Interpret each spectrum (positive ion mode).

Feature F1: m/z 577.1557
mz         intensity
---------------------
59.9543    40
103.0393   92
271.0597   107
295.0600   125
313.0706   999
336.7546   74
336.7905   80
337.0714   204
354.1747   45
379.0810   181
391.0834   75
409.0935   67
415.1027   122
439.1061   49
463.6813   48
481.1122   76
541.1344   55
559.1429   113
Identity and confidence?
Ion formula C27H29O14+; adduct and structure open. Confidence 1.00. Elutes at 4.7 min.
Annotated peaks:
- 103.0393 = C4H7O3+
- 271.0597 = C15H11O5+
- 295.0600 = C17H11O5+
- 313.0706 = C17H13O6+
- 337.0714 = C19H13O6+
- 379.0810 = C21H15O7+ (loss of C6H14O7)
- 409.0935 = C22H17O8+ (loss of C5H12O6)
- 415.1027 = C21H19O9+ (loss of C6H10O5)
- 481.1122 = C25H21O10+ (loss of C2H8O4)
- 541.1344 = C27H25O12+ (loss of 2 H2O)
- 559.1429 = C27H27O13+ (loss of H2O)

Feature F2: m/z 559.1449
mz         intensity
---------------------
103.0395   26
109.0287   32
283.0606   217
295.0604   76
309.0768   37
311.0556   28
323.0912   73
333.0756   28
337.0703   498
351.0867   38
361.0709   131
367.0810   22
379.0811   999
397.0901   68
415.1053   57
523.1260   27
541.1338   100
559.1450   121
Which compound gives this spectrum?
Ion formula C27H27O13+; adduct and structure open. Class: Flavonoids. Confidence 0.99. Elutes at 4.8 min.
Annotated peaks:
- 283.0606 = C16H11O5+
- 295.0604 = C17H11O5+
- 323.0912 = C19H15O5+
- 337.0703 = C19H13O6+
- 361.0709 = C21H13O6+ (loss of C6H14O7)
- 379.0811 = C21H15O7+ (loss of C6H12O6)
- 397.0901 = C21H17O8+ (loss of C6H10O5)
- 541.1338 = C27H25O12+ (loss of H2O)
- 559.1450 = precursor

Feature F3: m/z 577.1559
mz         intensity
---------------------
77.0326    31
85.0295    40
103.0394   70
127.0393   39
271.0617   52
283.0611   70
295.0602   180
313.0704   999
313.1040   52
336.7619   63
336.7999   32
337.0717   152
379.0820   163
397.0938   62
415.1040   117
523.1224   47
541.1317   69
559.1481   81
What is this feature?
Ion formula C27H29O14+; adduct and structure open. Class: Flavonoids. Confidence 1.00. Elutes at 4.7 min.
Annotated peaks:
- 103.0394 = C4H7O3+
- 271.0617 = C15H11O5+
- 283.0611 = C16H11O5+
- 295.0602 = C17H11O5+
- 313.0704 = C17H13O6+
- 337.0717 = C19H13O6+
- 379.0820 = C21H15O7+ (loss of C6H14O7)
- 397.0938 = C21H17O8+ (loss of C6H12O6)
- 415.1040 = C21H19O9+ (loss of C6H10O5)
- 523.1224 = C27H23O11+ (loss of 3 H2O)
- 559.1481 = C27H27O13+ (loss of H2O)

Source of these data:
Species: Zamioculcas zamiifolia
MS platform: Orbitrap Fusion
Study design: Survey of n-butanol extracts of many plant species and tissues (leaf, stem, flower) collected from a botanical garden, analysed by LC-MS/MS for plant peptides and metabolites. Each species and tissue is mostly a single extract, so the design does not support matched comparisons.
Setting: botanical garden, adult live plants
Material: leaf
Title: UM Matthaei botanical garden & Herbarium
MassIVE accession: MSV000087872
